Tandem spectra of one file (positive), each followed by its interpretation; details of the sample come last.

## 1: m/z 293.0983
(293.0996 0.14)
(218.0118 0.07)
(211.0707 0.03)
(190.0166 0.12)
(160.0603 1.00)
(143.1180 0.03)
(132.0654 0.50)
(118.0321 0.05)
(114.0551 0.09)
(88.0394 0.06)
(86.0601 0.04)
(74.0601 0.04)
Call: [M+H]+ of EDTA (C10H16N2O8); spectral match. O=C(O)CN(CCN(CC(=O)O)CC(=O)O)CC(=O)O. (Carboxylic acids and derivatives). It comes off at 67 s.
Peak formulas, by exact mass: 74.0601 C3H8NO+ | 86.0601 C4H8NO+ | 88.0394 C3H6NO2+ | 114.0551 C5H8NO2+ | 132.0654 C5H10NO3+ | 160.0603 C6H10NO4+ (*CCN(CC(=O)O)CC(=O)O) | 293.0996 C10H17N2O8+ (precursor)

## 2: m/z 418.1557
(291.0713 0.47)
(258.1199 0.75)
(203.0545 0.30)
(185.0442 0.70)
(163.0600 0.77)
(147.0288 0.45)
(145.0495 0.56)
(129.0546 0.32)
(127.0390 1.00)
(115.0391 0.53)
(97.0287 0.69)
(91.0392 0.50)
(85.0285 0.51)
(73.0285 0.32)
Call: Ion formula C14H28NO13+; adduct and structure open. It comes off at 68 s.
Peak formulas, by exact mass: 73.0285 C3H5O2+ | 85.0285 C4H5O2+ | 91.0392 C3H7O3+ | 97.0287 C5H5O2+ | 115.0391 C5H7O3+ | 127.0390 C6H7O3+ | 129.0546 C6H9O3+ | 145.0495 C6H9O4+ | 147.0288 C5H7O5+ | 163.0600 C6H11O5+ | 185.0442 C8H9O5+ | 203.0545 C8H11O6+ | 258.1199 C8H20NO8+ | 291.0713 C11H15O9+

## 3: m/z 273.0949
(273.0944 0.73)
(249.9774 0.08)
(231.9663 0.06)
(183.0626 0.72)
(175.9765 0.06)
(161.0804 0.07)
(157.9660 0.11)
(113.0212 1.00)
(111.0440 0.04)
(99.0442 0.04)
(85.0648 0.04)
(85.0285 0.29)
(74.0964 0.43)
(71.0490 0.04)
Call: C10H18NaO7+; most likely C10H18O7 as [M+Na]+. No structure assigned. Likely class: Organooxygen compounds. It comes off at 90 s.
Peak formulas, by exact mass: 71.0490 C4H7O+ | 85.0285 C4H5O2+ | 85.0648 C5H9O+ | 99.0442 C5H7O2+ | 111.0440 C6H7O2+ | 113.0212 C3H6NaO3+ | 161.0804 C7H13O4+ | 183.0626 C7H12NaO4+ (C3H6O3 lost) | 273.0944 C10H18NaO7+ (precursor)

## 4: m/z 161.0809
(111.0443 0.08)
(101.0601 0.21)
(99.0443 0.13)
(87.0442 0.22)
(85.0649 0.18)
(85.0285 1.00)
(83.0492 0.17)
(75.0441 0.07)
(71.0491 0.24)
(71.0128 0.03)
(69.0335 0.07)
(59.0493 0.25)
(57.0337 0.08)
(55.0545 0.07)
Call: Ion formula C7H13O4+; adduct and structure open. It comes off at 103 s.
Peak formulas, by exact mass: 55.0545 C4H7+ | 57.0337 C3H5O+ | 59.0493 C3H7O+ | 69.0335 C4H5O+ (C3H8O3 lost) | 71.0491 C4H7O+ (C3H6O3 lost) | 75.0441 C3H7O2+ (C4H6O2 lost) | 83.0492 C5H7O+ (C2H6O3 lost) | 85.0285 C4H5O2+ (C3H8O2 lost) | 85.0649 C5H9O+ (C2H4O3 lost) | 87.0442 C4H7O2+ (C3H6O2 lost) | 99.0443 C5H7O2+ (C2H6O2 lost) | 101.0601 C5H9O2+ (C2H4O2 lost) | 111.0443 C6H7O2+ (CH6O2 lost)

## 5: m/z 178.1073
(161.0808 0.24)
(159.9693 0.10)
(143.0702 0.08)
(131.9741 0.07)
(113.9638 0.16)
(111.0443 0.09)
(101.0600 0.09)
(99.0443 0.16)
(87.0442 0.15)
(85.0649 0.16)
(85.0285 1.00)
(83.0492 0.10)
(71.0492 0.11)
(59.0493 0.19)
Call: Ion formula C7H16NO4+; adduct and structure open. It comes off at 106 s.
Peak formulas, by exact mass: 59.0493 C3H7O+ | 71.0492 C4H7O+ | 83.0492 C5H7O+ (C2H9NO3 lost) | 85.0285 C4H5O2+ (C3H11NO2 lost) | 85.0649 C5H9O+ (C2H7NO3 lost) | 87.0442 C4H7O2+ (C3H9NO2 lost) | 99.0443 C5H7O2+ (C2H9NO2 lost) | 101.0600 C5H9O2+ (C2H7NO2 lost) | 111.0443 C6H7O2+ (CH9NO2 lost) | 143.0702 C7H11O3+ (H2O + NH3 lost) | 161.0808 C7H13O4+ (NH3 lost)

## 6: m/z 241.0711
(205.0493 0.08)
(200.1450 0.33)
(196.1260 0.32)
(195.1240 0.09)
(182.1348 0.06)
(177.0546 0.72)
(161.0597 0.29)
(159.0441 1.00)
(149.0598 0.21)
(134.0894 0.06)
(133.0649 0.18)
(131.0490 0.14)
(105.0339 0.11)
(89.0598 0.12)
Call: C11H13O6+; most likely C11H12O6 as [M+H]+. No structure assigned. It comes off at 134 s.
Possible structures for C11H12O6 [M+H]+ (probability): SHCHC, O=C(O)CCC(=O)C1=CC=CC(O)C1C(=O)O: 32% | O=C(O)C1(O)C=C(c2ccoc2)C(O)C(O)C1: 11% | other: 57%
Peak formulas, by exact mass: 89.0598 C4H9O2+ | 105.0339 C7H5O+ | 131.0490 C9H7O+ | 133.0649 C9H9O+ | 149.0598 C9H9O2+ (C2H4O4 lost) | 159.0441 C10H7O2+ (CH6O4 lost) | 161.0597 C10H9O2+ (CH4O4 lost) | 177.0546 C10H9O3+ (CH2O2 + H2O lost) | 205.0493 C11H9O4+ (2 H2O lost)

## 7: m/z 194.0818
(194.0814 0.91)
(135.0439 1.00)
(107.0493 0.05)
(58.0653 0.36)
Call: Ion formula C10H12NO3+; adduct and structure open. It comes off at 135 s.
Possible structures for C10H11NO3 [M+H]+ (probability): Phenylacetylglycine, O=C(O)CNC(=O)Cc1ccccc1: 22% | other: 78%
Peak formulas, by exact mass: 58.0653 C3H8N+ | 107.0493 C7H7O+ (C3H5NO2 lost) | 135.0439 C8H7O2+ (C2H5NO lost) | 194.0814 C10H12NO3+ (precursor)

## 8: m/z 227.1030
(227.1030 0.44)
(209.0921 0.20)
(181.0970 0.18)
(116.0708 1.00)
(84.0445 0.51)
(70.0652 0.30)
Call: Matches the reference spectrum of PyroGlu-Pro. Formula C10H14N2O4, ion [M+H]+, structure N1C(=O)CCC1C(=O)N1CCCC1C(=O)O. Compound class: Organic acids and derivatives / Carboxylic acids and derivatives. It comes off at 137 s.
Peak formulas, by exact mass: 70.0652 C4H8N+ pyrrolinium (proline/pyrrolidine immonium) | 84.0445 C4H6NO+ (*C1CCC(=O)N1) | 116.0708 C5H10NO2+ | 181.0970 C9H13N2O2+ (CH2O2 lost) | 209.0921 C10H13N2O3+ (H2O lost) | 227.1030 C10H15N2O4+ (precursor)

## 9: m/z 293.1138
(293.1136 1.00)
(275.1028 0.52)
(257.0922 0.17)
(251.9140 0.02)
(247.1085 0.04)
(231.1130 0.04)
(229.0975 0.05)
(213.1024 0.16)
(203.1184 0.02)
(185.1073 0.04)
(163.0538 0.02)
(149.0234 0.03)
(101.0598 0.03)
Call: Ion formula C14H17N2O5+; adduct and structure open. It comes off at 146 s.
Possible structures for C14H16N2O5 [M+H]+ (probability): O=C(O)C1C=CCC2=NC3C(C(=O)O)C=CCC3(O)NC21: 18% | CC1=CC(O)(c2ccc[n+]([O-])c2C)C(C(=O)O)=C(C)N1O: 4% | other: 78%
Peak formulas, by exact mass: 101.0598 C5H9O2+ | 149.0234 C8H5O3+ | 185.1073 C12H13N2+ | 203.1184 C12H15N2O+ (C2H2O4 lost) | 213.1024 C13H13N2O+ (CH4O4 lost) | 229.0975 C13H13N2O2+ (CH2O2 + H2O lost) | 231.1130 C13H15N2O2+ (CH2O3 lost) | 247.1085 C13H15N2O3+ (CH2O2 lost) | 257.0922 C14H13N2O3+ (2 H2O lost) | 275.1028 C14H15N2O4+ (H2O lost) | 293.1136 C14H17N2O5+ (precursor)

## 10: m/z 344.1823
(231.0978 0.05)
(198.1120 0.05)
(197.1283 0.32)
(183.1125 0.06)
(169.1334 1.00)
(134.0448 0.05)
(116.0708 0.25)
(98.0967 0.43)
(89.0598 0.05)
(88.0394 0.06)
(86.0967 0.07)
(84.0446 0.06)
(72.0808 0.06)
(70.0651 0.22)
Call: C15H26N3O6+; most likely C15H25N3O6 as [M+H]+. No structure assigned. It comes off at 149 s.
Peak formulas, by exact mass: 70.0651 C4H8N+ | 72.0808 C4H10N+ | 84.0446 C4H6NO+ | 86.0967 C5H12N+ | 88.0394 C3H6NO2+ | 89.0598 C4H9O2+ | 98.0967 C6H12N+ | 116.0708 C5H10NO2+ | 134.0448 C4H8NO4+ | 169.1334 C9H17N2O+ | 183.1125 C9H15N2O2+ | 197.1283 C10H17N2O2+ | 198.1120 C10H16NO3+ | 231.0978 C9H15N2O5+

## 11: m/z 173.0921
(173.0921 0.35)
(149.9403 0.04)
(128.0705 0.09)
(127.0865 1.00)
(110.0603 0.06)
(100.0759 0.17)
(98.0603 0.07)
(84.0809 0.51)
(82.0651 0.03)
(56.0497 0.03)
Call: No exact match. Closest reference: N2-Formyl Lysine, NCCCCC(N=CO)C(=O)O ([M+H]+ 175.1077), shifted by -2.0157 (-H2). Likely C7H12N2O3, observed as [M+H]+. Treat the relationship as a lead only. It comes off at 151 s.
Peak formulas, by exact mass: 82.0651 C5H8N+ (C2H5NO3 lost) | 84.0809 C5H10N+ (C2H3NO3 lost) | 100.0759 C5H10NO+ (C2H3NO2 lost) | 110.0603 C6H8NO+ (CH5NO2 lost) | 127.0865 C6H11N2O+ (CH2O2 lost) | 128.0705 C6H10NO2+ (CH3NO lost) | 173.0921 C7H13N2O3+ (precursor)

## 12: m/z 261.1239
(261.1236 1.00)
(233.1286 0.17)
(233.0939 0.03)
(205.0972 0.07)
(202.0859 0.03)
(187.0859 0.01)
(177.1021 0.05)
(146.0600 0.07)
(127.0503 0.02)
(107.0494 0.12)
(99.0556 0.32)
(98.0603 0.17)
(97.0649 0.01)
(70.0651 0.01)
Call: Ion formula C14H17N2O3+; adduct and structure open. Likely class: Carboxylic acids and derivatives. It comes off at 153 s.
Peak formulas, by exact mass: 97.0649 C6H9O+ | 98.0603 C5H8NO+ | 99.0556 C4H7N2O+ | 107.0494 C7H7O+ | 127.0503 C5H7N2O2+ | 146.0600 C9H8NO+ | 177.1021 C10H13N2O+ (C4H4O2 lost) | 202.0859 C12H12NO2+ (C2H5NO lost) | 205.0972 C11H13N2O2+ (C3H4O lost) | 233.1286 C13H17N2O2+ (CO lost) | 261.1236 C14H17N2O3+ (precursor)

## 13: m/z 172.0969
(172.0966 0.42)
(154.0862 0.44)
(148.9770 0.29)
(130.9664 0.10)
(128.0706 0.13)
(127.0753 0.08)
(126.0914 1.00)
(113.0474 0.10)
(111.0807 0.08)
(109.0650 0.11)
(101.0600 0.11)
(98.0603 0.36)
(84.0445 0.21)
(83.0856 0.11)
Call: Best ion formula, uncertain: C8H14NO3+. It comes off at 154 s.
Peak formulas, by exact mass: 83.0856 C6H11+ (C2H3NO3 lost) | 84.0445 C4H6NO+ (C4H8O2 lost) | 98.0603 C5H8NO+ (C3H6O2 lost) | 101.0600 C5H9O2+ (C3H5NO lost) | 109.0650 C7H9O+ (CH5NO2 lost) | 111.0807 C7H11O+ (CH3NO2 lost) | 126.0914 C7H12NO+ (CH2O2 lost) | 127.0753 C7H11O2+ (CH3NO lost) | 128.0706 C6H10NO2+ (C2H4O lost) | 154.0862 C8H12NO2+ (H2O lost) | 172.0966 C8H14NO3+ (precursor)

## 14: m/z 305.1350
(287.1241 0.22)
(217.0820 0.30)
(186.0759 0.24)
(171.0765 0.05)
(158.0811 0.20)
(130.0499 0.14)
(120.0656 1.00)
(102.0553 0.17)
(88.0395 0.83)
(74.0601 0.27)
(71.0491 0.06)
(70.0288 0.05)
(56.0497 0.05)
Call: C12H21N2O7+; most likely C12H20N2O7 as [M+H]+. No structure assigned. Likely class: Carboxylic acids and derivatives. It comes off at 158 s.
Possible structures for C12H20N2O7 [M+H]+ (probability): CCCC(=O)NC(CC(=O)O)C(=O)NC(C(=O)O)C(C)O (in silico): 8% | CC(C)C(=O)NC(CC(=O)O)C(=O)NC(C(=O)O)C(C)O (in silico): 4% | other: 88%
Peak formulas, by exact mass: 56.0497 C3H6N+ | 70.0288 C3H4NO+ | 71.0491 C4H7O+ | 74.0601 C3H8NO+ | 88.0395 C3H6NO2+ | 102.0553 C4H8NO2+ | 120.0656 C4H10NO3+ | 130.0499 C5H8NO3+ | 158.0811 C7H12NO3+ | 171.0765 C7H11N2O3+ | 186.0759 C8H12NO4+ | 217.0820 C8H13N2O5+ (C4H8O2 lost) | 287.1241 C12H19N2O6+ (H2O lost)

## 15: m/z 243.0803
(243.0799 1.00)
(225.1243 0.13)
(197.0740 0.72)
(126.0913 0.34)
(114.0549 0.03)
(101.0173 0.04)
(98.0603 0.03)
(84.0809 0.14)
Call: Ion formula C10H15N2O3S+; adduct and structure open. It comes off at 159 s.
Peak formulas, by exact mass: 84.0809 C5H10N+ | 101.0173 C3H5N2S+ | 126.0913 C7H12NO+ | 197.0740 C9H13N2OS+ (CH2O2 lost) | 243.0799 C10H15N2O3S+ (precursor)

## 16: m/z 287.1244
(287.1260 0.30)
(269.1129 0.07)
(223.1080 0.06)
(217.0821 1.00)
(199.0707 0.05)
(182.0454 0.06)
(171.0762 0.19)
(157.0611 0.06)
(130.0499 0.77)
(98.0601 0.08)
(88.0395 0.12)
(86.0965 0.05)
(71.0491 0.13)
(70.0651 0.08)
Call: Ion formula C12H19N2O6+; adduct and structure open. Likely class: Carboxylic acids and derivatives. Co-elutes with scan 14, which gives this ion as a fragment: possibly formed in the source. It comes off at 159 s.
Peak formulas, by exact mass: 70.0651 C4H8N+ | 71.0491 C4H7O+ | 86.0965 C5H12N+ | 88.0395 C3H6NO2+ | 98.0601 C5H8NO+ | 130.0499 C5H8NO3+ | 157.0611 C6H9N2O3+ | 171.0762 C7H11N2O3+ | 182.0454 C8H8NO4+ | 199.0707 C8H11N2O4+ (C4H8O2 lost) | 217.0821 C8H13N2O5+ (C4H6O lost) | 223.1080 C11H15N2O3+ (CH2O2 + H2O lost) | 269.1129 C12H17N2O5+ (H2O lost) | 287.1260 C12H19N2O6+ (precursor)

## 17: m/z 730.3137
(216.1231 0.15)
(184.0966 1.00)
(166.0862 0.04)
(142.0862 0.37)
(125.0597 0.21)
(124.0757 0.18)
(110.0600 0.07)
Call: Ion formula C30H52NO19+; adduct and structure open. Likely class: Organooxygen compounds. It comes off at 168 s.
Peak formulas, by exact mass: 110.0600 C6H8NO+ | 124.0757 C7H10NO+ | 125.0597 C7H9O2+ | 142.0862 C7H12NO2+ | 184.0966 C9H14NO3+ | 216.1231 C10H18NO4+

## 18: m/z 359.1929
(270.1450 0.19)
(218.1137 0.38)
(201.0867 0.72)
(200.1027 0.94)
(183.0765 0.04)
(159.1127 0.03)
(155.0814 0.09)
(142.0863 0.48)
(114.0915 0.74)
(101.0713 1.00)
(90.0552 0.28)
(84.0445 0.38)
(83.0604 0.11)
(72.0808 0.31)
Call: C15H27N4O6+; most likely C15H26N4O6 as [M+H]+. No structure assigned. It comes off at 172 s.
Possible structures for C15H26N4O6 [M+H]+ (probability): CC(=O)NC(C(=O)NC(CCC(N)=O)C(=O)NC(C)C(=O)O)C(C)C (in silico): 13% | other: 87%
Peak formulas, by exact mass: 72.0808 C4H10N+ | 83.0604 C4H7N2+ | 84.0445 C4H6NO+ | 90.0552 C3H8NO2+ | 101.0713 C4H9N2O+ | 114.0915 C6H12NO+ | 142.0863 C7H12NO2+ | 155.0814 C7H11N2O2+ | 200.1027 C8H14N3O3+ | 201.0867 C8H13N2O4+ | 218.1137 C8H16N3O4+ | 270.1450 C12H20N3O4+ (C3H7NO2 lost)

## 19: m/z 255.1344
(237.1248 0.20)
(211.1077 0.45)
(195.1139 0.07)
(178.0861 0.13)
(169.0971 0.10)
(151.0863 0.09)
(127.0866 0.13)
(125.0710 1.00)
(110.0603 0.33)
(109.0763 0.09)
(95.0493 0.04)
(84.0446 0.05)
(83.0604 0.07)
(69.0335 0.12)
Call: Ion formula C12H19N2O4+; adduct and structure open. It comes off at 174 s.
Peak formulas, by exact mass: 69.0335 C4H5O+ | 83.0604 C4H7N2+ | 84.0446 C4H6NO+ | 95.0493 C6H7O+ | 109.0763 C6H9N2+ | 110.0603 C6H8NO+ | 125.0710 C6H9N2O+ | 127.0866 C6H11N2O+ | 151.0863 C8H11N2O+ | 169.0971 C8H13N2O2+ (C4H6O2 lost) | 178.0861 C10H12NO2+ (C2H7NO2 lost) | 195.1139 C10H15N2O2+ (C2H4O2 lost) | 211.1077 C10H15N2O3+ (C2H4O lost) | 237.1248 C12H17N2O3+ (H2O lost)

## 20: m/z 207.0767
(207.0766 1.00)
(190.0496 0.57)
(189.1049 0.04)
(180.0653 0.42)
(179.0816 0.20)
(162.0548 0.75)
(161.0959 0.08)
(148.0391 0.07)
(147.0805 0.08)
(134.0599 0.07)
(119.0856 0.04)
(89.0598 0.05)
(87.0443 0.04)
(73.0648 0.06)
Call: Ion formula C10H11N2O3+; adduct and structure open. It comes off at 180 s.
Peak formulas, by exact mass: 87.0443 C4H7O2+ | 119.0856 C9H11+ (CN2O3 lost) | 134.0599 C8H8NO+ (C2H3NO2 lost) | 148.0391 C8H6NO2+ (C2H5NO lost) | 162.0548 C9H8NO2+ (CH3NO lost) | 179.0816 C9H11N2O2+ (CO lost) | 180.0653 C9H10NO3+ (HCN lost) | 190.0496 C10H8NO3+ (NH3 lost) | 207.0766 C10H11N2O3+ (precursor)

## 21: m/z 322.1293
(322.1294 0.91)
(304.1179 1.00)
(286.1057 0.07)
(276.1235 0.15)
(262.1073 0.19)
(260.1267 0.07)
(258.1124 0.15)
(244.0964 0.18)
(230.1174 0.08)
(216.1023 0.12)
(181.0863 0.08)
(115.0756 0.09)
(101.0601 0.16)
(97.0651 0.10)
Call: C16H20NO6+; most likely C16H19NO6 as [M+H]+. No structure assigned. It comes off at 183 s.
Peak formulas, by exact mass: 97.0651 C6H9O+ | 101.0601 C5H9O2+ | 115.0756 C6H11O2+ | 181.0863 C10H13O3+ | 216.1023 C13H14NO2+ | 230.1174 C14H16NO2+ (C2H4O4 lost) | 244.0964 C14H14NO3+ (C2H6O3 lost) | 258.1124 C15H16NO3+ (CH2O2 + H2O lost) | 260.1267 C15H18NO3+ (CH2O3 lost) | 262.1073 C14H16NO4+ (C2H4O2 lost) | 276.1235 C15H18NO4+ (CH2O2 lost) | 304.1179 C16H18NO5+ (H2O lost) | 322.1294 C16H20NO6+ (precursor)

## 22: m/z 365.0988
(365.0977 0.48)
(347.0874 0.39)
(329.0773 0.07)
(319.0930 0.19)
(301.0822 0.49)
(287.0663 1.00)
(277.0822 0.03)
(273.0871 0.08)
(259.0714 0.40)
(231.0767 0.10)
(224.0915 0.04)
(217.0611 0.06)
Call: C16H17N2O8+; most likely C16H16N2O8 as [M+H]+. No structure assigned. It comes off at 187 s.
Peak formulas, by exact mass: 217.0611 C11H9N2O3+ | 224.0915 C11H14NO4+ | 231.0767 C12H11N2O3+ | 259.0714 C13H11N2O4+ | 273.0871 C14H13N2O4+ (C2H4O4 lost) | 287.0663 C14H11N2O5+ (C2H6O3 lost) | 301.0822 C15H13N2O5+ (CH2O2 + H2O lost) | 319.0930 C15H15N2O6+ (CH2O2 lost) | 329.0773 C16H13N2O6+ (2 H2O lost) | 347.0874 C16H15N2O7+ (H2O lost) | 365.0977 C16H17N2O8+ (precursor)

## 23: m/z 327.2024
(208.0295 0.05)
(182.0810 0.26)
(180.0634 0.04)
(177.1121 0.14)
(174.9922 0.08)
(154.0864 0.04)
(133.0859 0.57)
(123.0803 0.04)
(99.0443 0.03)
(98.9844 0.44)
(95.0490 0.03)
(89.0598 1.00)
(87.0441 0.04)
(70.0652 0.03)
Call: Best structure, with high confidence: heptaethylene glycol, OCCOCCOCCOCCOCCOCCOCCO (C14H30O8, [M+H]+). Likely class: Organooxygen compounds. It comes off at 188 s.
Possible structures for C14H30O8 [M+H]+ (probability): heptaethylene glycol, OCCOCCOCCOCCOCCOCCOCCO: 91% | other: 9%
Peak formulas, by exact mass: 89.0598 C4H9O2+ (*CCOCCO) | 133.0859 C6H13O3+ (*CCOCCOCCO) | 177.1121 C8H17O4+ (*CCOCCOCCOCCO)

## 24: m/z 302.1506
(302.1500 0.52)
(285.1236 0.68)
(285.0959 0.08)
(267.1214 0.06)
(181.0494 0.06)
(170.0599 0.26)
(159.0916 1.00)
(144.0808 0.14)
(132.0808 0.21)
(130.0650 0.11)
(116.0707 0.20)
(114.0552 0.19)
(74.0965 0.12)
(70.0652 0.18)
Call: Tentative: trp-pro (C16H19N3O3, [M+H]+), NC(Cc1c[nH]c2ccccc12)C(=O)N1CCCC1C(=O)O, or a close isomer. Belongs to Organic acids and derivatives > Carboxylic acids and derivatives. It comes off at 194 s.
Peak formulas, by exact mass: 132.0808 C9H10N+ | 144.0808 C10H10N+ | 159.0916 C10H11N2+ | 170.0599 C11H8NO+ | 285.1236 C16H17N2O3+ (NH3 lost) | 302.1500 C16H20N3O3+ (precursor)

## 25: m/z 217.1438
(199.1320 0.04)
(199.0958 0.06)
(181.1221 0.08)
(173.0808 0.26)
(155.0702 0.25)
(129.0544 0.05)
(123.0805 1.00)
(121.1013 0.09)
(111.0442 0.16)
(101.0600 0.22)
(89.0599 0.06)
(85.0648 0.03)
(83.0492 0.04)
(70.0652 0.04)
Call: C11H21O4+; most likely C11H20O4 as [M+H]+. No structure assigned. It comes off at 197 s.
Peak formulas, by exact mass: 83.0492 C5H7O+ | 89.0599 C4H9O2+ | 101.0600 C5H9O2+ | 111.0442 C6H7O2+ | 121.1013 C9H13+ (C2H8O4 lost) | 123.0805 C8H11O+ (C3H10O3 lost) | 129.0544 C6H9O3+ (C5H12O lost) | 155.0702 C8H11O3+ (C3H10O lost) | 173.0808 C8H13O4+ (C3H8 lost) | 181.1221 C11H17O2+ (2 H2O lost)

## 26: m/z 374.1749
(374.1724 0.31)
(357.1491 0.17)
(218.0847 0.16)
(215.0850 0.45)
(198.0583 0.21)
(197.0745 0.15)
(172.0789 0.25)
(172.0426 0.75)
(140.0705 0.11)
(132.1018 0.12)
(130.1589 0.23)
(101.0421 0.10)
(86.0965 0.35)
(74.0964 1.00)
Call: Ion formula C16H28N3O5S+; adduct and structure open. Likely class: Carboxylic acids and derivatives. It comes off at 198 s.
Peak formulas, by exact mass: 74.0964 C4H12N+ | 86.0965 C5H12N+ | 101.0421 C5H9S+ | 130.1589 C8H20N+ | 132.1018 C6H14NO2+ | 140.0705 C7H10NO2+ | 172.0426 C7H10NO2S+ | 172.0789 C8H14NOS+ | 197.0745 C9H13N2OS+ | 198.0583 C9H12NO2S+ | 215.0850 C9H15N2O2S+ | 218.0847 C9H16NO3S+ | 357.1491 C16H25N2O5S+ (NH3 lost) | 374.1724 C16H28N3O5S+ (precursor)

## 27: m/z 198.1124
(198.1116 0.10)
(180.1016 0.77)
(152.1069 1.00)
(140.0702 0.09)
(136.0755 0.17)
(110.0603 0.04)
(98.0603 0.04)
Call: C10H16NO3+; most likely C10H15NO3 as [M+H]+. No structure assigned. It comes off at 205 s.
Peak formulas, by exact mass: 98.0603 C5H8NO+ | 110.0603 C6H8NO+ (C4H8O2 lost) | 136.0755 C8H10NO+ (C2H6O2 lost) | 140.0702 C7H10NO2+ (C3H6O lost) | 152.1069 C9H14NO+ (CH2O2 lost) | 180.1016 C10H14NO2+ (H2O lost) | 198.1116 C10H16NO3+ (precursor)

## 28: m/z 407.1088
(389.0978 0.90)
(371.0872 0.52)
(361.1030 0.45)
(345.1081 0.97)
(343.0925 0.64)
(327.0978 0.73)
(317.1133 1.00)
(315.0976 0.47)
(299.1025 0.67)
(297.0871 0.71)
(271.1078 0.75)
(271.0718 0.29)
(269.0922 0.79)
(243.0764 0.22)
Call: C18H19N2O9+; most likely C18H18N2O9 as [M+H]+. No structure assigned. It comes off at 214 s.
Peak formulas, by exact mass: 243.0764 C13H11N2O3+ | 269.0922 C15H13N2O3+ | 271.0718 C14H11N2O4+ | 271.1078 C15H15N2O3+ | 297.0871 C16H13N2O4+ | 299.1025 C16H15N2O4+ | 315.0976 C16H15N2O5+ (C2H4O4 lost) | 317.1133 C16H17N2O5+ (C2H2O4 lost) | 327.0978 C17H15N2O5+ (CH4O4 lost) | 343.0925 C17H15N2O6+ (CH2O2 + H2O lost) | 345.1081 C17H17N2O6+ (CH2O3 lost) | 361.1030 C17H17N2O7+ (CH2O2 lost) | 371.0872 C18H15N2O7+ (2 H2O lost) | 389.0978 C18H17N2O8+ (H2O lost)

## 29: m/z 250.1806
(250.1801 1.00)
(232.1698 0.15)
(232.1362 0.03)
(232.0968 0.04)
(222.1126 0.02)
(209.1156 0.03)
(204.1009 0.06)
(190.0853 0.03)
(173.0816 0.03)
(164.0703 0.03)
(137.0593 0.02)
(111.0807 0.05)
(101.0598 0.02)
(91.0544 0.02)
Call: Ion formula C15H24NO2+; adduct and structure open. It comes off at 217 s.
Peak formulas, by exact mass: 91.0544 C7H7+ | 101.0598 C5H9O2+ | 111.0807 C7H11O+ | 137.0593 C8H9O2+ | 164.0703 C9H10NO2+ (C6H14 lost) | 232.1698 C15H22NO+ (H2O lost) | 250.1801 C15H24NO2+ (precursor)

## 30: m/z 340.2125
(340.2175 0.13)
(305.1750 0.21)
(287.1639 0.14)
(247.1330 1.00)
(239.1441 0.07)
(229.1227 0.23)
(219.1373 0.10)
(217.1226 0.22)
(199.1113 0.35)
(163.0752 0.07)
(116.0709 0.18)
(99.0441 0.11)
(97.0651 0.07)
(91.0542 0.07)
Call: C18H30NO5+; most likely C18H26O5 as [M+NH4]+. No structure assigned. It comes off at 217 s.
Peak formulas, by exact mass: 91.0542 C7H7+ | 97.0651 C6H9O+ | 99.0441 C5H7O2+ | 163.0752 C10H11O2+ | 219.1373 C14H19O2+ | 229.1227 C15H17O2+ | 239.1441 C17H19O+ | 247.1330 C15H19O3+ (C3H11NO2 lost) | 287.1639 C18H23O3+ (2 H2O + NH3 lost) | 305.1750 C18H25O4+ (H2O + NH3 lost)

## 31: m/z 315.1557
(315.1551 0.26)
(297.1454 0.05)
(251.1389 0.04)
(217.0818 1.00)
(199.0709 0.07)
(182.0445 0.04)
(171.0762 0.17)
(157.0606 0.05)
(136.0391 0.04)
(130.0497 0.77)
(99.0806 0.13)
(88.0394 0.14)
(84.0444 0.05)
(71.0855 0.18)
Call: Ion formula C14H23N2O6+; adduct and structure open. Likely class: Carboxylic acids and derivatives. It comes off at 220 s.
Peak formulas, by exact mass: 71.0855 C5H11+ | 84.0444 C4H6NO+ | 88.0394 C3H6NO2+ | 99.0806 C6H11O+ | 130.0497 C5H8NO3+ | 136.0391 C7H6NO2+ | 157.0606 C6H9N2O3+ | 171.0762 C7H11N2O3+ | 182.0445 C8H8NO4+ | 199.0709 C8H11N2O4+ | 217.0818 C8H13N2O5+ (C6H10O lost) | 297.1454 C14H21N2O5+ (H2O lost) | 315.1551 C14H23N2O6+ (precursor)

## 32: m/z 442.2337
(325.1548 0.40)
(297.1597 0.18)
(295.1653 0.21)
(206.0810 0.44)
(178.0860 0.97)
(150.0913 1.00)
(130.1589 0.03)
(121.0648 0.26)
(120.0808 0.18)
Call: C24H32N3O5+; most likely C24H31N3O5 as [M+H]+. No structure assigned. Likely class: Carboxylic acids and derivatives. It comes off at 222 s.
Peak formulas, by exact mass: 120.0808 C8H10N+ | 121.0648 C8H9O+ | 150.0913 C9H12NO+ | 178.0860 C10H12NO2+ | 206.0810 C11H12NO3+ | 295.1653 C15H23N2O4+ | 297.1597 C18H21N2O2+ | 325.1548 C19H21N2O3+

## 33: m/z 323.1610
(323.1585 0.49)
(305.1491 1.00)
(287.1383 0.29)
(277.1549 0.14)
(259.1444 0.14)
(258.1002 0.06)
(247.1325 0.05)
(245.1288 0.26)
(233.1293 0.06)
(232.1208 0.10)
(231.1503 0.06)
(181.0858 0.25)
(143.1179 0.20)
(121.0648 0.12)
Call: C16H23N2O5+; most likely C16H22N2O5 as [M+H]+. No structure assigned. It comes off at 224 s.
Peak formulas, by exact mass: 121.0648 C8H9O+ | 143.1179 C7H15N2O+ | 181.0858 C10H13O3+ | 231.1503 C14H19N2O+ (C2H4O4 lost) | 232.1208 C13H16N2O2+• | 233.1293 C13H17N2O2+ (C3H6O3 lost) | 245.1288 C14H17N2O2+ (C2H6O3 lost) | 259.1444 C15H19N2O2+ (CH2O2 + H2O lost) | 277.1549 C15H21N2O3+ (CH2O2 lost) | 287.1383 C16H19N2O3+ (2 H2O lost) | 305.1491 C16H21N2O4+ (H2O lost) | 323.1585 C16H23N2O5+ (precursor)

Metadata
Organism listed for the study: Cyanobacteria
Acquired on: Q Exactive
Study design: Non-targeted LC-MS/MS of dissolved organic matter (DOM) extracted with PPL solid phase from cyanobacteria samples.
Preparation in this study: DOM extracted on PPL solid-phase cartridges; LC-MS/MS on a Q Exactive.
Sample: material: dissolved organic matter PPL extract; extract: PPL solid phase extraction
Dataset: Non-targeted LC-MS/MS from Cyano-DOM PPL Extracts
